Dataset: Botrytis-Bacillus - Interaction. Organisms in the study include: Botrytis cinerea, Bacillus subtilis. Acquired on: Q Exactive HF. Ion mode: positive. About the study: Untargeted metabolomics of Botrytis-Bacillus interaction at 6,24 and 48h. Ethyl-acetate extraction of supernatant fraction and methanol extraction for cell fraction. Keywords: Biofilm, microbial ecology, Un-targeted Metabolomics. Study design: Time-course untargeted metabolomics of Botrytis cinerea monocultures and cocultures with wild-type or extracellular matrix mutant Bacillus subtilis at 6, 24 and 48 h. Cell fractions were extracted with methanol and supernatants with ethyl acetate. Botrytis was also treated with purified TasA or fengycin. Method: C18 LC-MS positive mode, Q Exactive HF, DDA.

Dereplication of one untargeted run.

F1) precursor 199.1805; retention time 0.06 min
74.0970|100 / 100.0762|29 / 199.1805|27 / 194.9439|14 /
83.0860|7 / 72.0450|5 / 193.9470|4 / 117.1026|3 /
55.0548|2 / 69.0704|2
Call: Ion C11H23N2O+, likely [M+H]+ of C11H22N2O; structure open. Likely class: Organic carbonic acids and derivatives.
Structure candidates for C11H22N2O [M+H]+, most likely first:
  3-cyclohexyl-1,1-diethylurea, CCN(CC)C(=O)NC1CCCCC1: 0.20
  none of these: 0.80

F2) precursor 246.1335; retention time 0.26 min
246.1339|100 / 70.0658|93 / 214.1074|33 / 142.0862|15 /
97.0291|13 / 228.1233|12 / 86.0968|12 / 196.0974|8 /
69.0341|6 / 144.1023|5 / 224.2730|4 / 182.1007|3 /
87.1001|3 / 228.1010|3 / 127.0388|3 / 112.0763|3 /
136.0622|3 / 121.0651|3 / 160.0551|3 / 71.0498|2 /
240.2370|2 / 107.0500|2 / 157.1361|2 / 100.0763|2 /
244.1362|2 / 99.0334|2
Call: The ion is C11H20NO5+.

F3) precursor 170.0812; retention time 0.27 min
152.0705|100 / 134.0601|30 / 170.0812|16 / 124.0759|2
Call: pyridoxine, Cc1ncc(CO)c(CO)c1O; C8H11NO3, [M+H]+. No standard was run.
Structure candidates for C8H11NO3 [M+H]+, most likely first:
  pyridoxine, Cc1ncc(CO)c(CO)c1O: 0.91
  none of these: 0.09

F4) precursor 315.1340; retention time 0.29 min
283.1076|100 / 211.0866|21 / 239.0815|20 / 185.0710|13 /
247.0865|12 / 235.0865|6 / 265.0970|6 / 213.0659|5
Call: Ion C17H19N2O4+, likely [M+H]+ of C17H18N2O4; structure open. Likely class: Harmala alkaloids.
Structure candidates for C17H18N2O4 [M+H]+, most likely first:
  COC(CC(=O)c1nccc2c1[nH]c1ccccc12)C(O)CO (in silico): 0.18
  none of these: 0.82

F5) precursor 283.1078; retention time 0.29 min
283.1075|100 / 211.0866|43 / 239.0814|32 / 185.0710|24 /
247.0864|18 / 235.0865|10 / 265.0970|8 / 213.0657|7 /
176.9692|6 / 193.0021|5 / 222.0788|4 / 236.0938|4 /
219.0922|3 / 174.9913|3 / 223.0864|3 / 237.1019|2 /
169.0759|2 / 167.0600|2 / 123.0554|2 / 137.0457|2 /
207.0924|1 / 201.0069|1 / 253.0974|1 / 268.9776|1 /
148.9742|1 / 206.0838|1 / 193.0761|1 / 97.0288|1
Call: The ion is C16H15N2O3+.

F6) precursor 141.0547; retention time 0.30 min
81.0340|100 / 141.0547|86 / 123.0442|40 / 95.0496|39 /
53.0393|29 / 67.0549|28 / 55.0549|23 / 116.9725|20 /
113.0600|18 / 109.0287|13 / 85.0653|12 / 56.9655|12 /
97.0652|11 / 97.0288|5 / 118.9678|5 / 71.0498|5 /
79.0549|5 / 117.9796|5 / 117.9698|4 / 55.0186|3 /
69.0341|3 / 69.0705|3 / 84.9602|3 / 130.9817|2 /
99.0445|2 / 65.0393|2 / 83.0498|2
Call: The ion is C7H9O3+.
Structure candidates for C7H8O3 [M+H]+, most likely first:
  COCc1ccc(C=O)o1: 0.10
  4-methoxycyclohex-4-ene-1,2-dione, COC1=CCC(=O)C(=O)C1: 0.04
  4-methoxycyclohex-4-ene-1,3-dione, COC1=CCC(=O)CC1=O: 0.03
  none of these: 0.83

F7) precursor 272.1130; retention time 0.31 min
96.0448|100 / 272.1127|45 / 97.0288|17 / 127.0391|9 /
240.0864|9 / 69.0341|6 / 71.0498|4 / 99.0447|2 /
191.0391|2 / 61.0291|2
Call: The ion is C12H18NO6+.
Structure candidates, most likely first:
  COC1OC(C[n+]2cccc(O)c2)C(O)C(O)C1O as [M]+ (in silico): 0.12
  COC1OC(CO)C(O)C(O)C1n1ccc(=O)cc1 as [M+H]+: 0.09
  6-(hydroxymethyl)-2-methoxy-5-pyridin-2-yloxyoxane-3,4-diol, COC1OC(CO)C(Oc2ccccn2)C(O)C1O as [M+H]+: 0.04
  none of these: 0.75

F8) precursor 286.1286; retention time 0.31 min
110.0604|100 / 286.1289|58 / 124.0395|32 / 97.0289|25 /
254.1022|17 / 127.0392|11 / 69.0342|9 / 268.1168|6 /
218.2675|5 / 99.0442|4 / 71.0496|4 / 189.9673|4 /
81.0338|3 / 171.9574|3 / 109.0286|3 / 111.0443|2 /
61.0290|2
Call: Ion C13H20NO6+, likely [M+H]+ of C13H19NO6; structure open.
Structure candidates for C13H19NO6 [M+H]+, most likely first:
  COC1C(CO)OC(Oc2ccc(N)cc2)C(O)C1O: 0.05
  2-(4-aminophenoxy)-6-(methoxymethyl)oxane-3,4,5-triol, COCC1OC(Oc2ccc(N)cc2)C(O)C(O)C1O: 0.04
  COC1C(O)C(CO)OC(Oc2ccc(N)cc2)C1O: 0.04
  none of these: 0.87

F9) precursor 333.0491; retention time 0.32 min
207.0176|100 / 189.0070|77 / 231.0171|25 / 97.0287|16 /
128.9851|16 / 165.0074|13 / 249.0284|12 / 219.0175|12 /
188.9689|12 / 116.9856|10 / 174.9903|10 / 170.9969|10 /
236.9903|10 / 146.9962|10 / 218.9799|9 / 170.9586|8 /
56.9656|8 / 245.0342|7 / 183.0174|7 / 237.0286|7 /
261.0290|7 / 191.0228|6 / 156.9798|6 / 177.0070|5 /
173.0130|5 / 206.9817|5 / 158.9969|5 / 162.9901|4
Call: No confident match or formula.

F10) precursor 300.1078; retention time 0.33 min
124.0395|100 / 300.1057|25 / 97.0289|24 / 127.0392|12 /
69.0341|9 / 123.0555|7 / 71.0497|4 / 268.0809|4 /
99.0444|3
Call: The ion is C13H18NO7+.
Structure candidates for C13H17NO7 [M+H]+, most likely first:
  COC1OC(COC(=O)c2ccccn2)C(O)C(O)C1O: 0.07
  COC1OC(COC(=O)c2cccnc2)C(O)C(O)C1O (in silico): 0.04
  none of these: 0.89

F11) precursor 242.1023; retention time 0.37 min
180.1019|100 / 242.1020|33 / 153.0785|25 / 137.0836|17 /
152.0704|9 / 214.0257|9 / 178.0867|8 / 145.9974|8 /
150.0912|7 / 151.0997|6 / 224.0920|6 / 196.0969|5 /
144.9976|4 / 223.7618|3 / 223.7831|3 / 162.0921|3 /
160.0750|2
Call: Ion C11H16NO5+, likely [M+H]+ of C11H15NO5; structure open.
Structure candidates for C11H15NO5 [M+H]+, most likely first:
  Cc1ncc(COC(=O)C(C)O)c(CO)c1O: 0.10
  COc1ncc(C(O)C(O)CC(=O)O)cc1C: 0.04
  Cc1ncc(CC(C)(O)C(=O)O)c(CO)c1O (in silico): 0.04
  none of these: 0.82

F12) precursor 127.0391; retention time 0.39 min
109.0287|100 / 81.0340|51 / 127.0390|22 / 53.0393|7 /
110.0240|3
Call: The ion is C6H7O3+.

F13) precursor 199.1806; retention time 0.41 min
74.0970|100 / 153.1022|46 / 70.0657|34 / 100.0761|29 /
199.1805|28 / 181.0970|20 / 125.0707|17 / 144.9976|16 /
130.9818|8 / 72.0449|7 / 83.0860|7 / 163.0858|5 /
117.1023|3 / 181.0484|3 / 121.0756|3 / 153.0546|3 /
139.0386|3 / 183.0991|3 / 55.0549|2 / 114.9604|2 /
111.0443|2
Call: Ion C11H23N2O+, likely [M+H]+ of C11H22N2O; structure open. Likely class: Organic carbonic acids and derivatives.
Structure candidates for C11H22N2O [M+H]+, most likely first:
  3-cyclohexyl-1,1-diethylurea, CCN(CC)C(=O)NC1CCCCC1: 0.46
  none of these: 0.54

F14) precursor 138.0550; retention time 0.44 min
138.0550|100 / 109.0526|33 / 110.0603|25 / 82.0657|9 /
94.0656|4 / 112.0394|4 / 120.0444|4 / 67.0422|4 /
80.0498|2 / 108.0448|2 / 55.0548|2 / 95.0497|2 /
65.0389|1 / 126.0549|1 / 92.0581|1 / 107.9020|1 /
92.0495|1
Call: The ion is C7H8NO2+.

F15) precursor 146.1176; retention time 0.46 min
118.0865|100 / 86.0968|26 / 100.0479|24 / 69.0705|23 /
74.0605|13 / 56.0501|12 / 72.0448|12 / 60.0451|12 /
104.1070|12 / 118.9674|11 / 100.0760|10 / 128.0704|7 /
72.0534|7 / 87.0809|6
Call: The ion is C7H16NO2+.

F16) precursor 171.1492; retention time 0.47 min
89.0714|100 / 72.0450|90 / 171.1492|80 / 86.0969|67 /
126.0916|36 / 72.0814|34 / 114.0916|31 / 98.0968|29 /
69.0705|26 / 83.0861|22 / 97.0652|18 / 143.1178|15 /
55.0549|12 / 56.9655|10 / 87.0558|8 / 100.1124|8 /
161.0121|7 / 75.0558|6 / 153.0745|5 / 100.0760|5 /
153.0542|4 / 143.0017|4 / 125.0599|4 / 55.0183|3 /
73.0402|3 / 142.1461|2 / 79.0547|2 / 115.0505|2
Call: Ion C9H19N2O+, likely [M+H]+ of C9H18N2O; structure open.
Structure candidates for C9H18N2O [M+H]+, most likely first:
  3-Cyclohexyl-1,1-dimethylurea, CN(C)C(=O)NC1CCCCC1: 0.36
  none of these: 0.64

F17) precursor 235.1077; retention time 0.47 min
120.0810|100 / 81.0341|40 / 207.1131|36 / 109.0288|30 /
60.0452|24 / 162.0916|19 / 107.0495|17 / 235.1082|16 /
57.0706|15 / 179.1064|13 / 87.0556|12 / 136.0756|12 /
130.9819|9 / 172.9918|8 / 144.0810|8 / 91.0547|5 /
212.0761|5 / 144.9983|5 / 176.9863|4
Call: Ion C12H15N2O3+, likely [M+H]+ of C12H14N2O3; structure open. Likely class: Carboxylic acids and derivatives.
Structure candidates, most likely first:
  CYCLO(-PHE-SER), O=C1NC(Cc2ccccc2)C(=O)NC1CO as [M+H]+: 0.43
  Ser-phe, NC(CO)C(=O)NC(Cc1ccccc1)C(=O)O as [M+H-H2O]+: 0.06
  none of these: 0.51

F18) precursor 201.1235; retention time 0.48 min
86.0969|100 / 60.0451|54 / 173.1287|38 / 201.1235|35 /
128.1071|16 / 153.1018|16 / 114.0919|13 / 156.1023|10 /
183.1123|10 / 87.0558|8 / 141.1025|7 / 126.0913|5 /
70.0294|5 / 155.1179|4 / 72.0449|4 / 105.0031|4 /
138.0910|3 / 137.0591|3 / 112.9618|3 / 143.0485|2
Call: Ion C9H17N2O3+, likely [M+H]+ of C9H16N2O3; structure open. Likely class: Carboxylic acids and derivatives.
Structure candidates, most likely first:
  CC(C)CC1N=C(O)C(CO)N=C1O as [M+H]+: 0.30
  Cyclo-(Ile-Ser), CCC(C)C1NC(=O)C(CO)NC1=O as [M+H]+: 0.14
  Serylleucine, CC(C)CC(NC(=O)C(N)CO)C(=O)O as [M+H-H2O]+: 0.05
  none of these: 0.51

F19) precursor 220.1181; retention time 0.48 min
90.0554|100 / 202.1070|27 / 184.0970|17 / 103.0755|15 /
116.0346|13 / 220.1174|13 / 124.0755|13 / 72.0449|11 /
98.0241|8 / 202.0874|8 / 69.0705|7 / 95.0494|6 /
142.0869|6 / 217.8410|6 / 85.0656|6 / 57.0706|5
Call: Level 2: pantothenic acid | C9H17NO5 | [M+H]+ | CC(C)(CO)C(O)C(=O)NCCC(=O)O

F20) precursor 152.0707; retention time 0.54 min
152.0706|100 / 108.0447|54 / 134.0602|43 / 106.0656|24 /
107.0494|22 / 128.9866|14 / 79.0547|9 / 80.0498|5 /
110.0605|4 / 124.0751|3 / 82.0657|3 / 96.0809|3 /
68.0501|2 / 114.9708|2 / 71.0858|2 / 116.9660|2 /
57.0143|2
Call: The ion is C8H10NO2+. May be an in-source fragment.

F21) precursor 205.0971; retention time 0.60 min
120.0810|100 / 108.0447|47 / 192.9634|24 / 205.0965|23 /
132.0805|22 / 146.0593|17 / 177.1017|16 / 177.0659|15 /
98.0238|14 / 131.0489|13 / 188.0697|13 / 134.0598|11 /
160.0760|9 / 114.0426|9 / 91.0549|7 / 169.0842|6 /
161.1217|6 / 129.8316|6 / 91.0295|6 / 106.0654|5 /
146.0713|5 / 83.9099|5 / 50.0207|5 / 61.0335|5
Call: Ion C11H13N2O2+, likely [M+H]+ of C11H12N2O2; structure open. Likely class: Carboxylic acids and derivatives.
Structure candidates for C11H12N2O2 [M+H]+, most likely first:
  O=C1CNC(=O)C(Cc2ccccc2)N1: 0.42
  none of these: 0.58

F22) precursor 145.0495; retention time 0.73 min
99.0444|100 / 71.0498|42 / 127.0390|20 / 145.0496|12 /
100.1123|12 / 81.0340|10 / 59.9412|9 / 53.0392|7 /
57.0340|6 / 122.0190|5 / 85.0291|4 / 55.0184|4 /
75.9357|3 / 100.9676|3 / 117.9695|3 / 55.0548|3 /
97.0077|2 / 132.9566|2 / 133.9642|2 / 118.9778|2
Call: The ion is C6H9O4+. May be an in-source fragment.
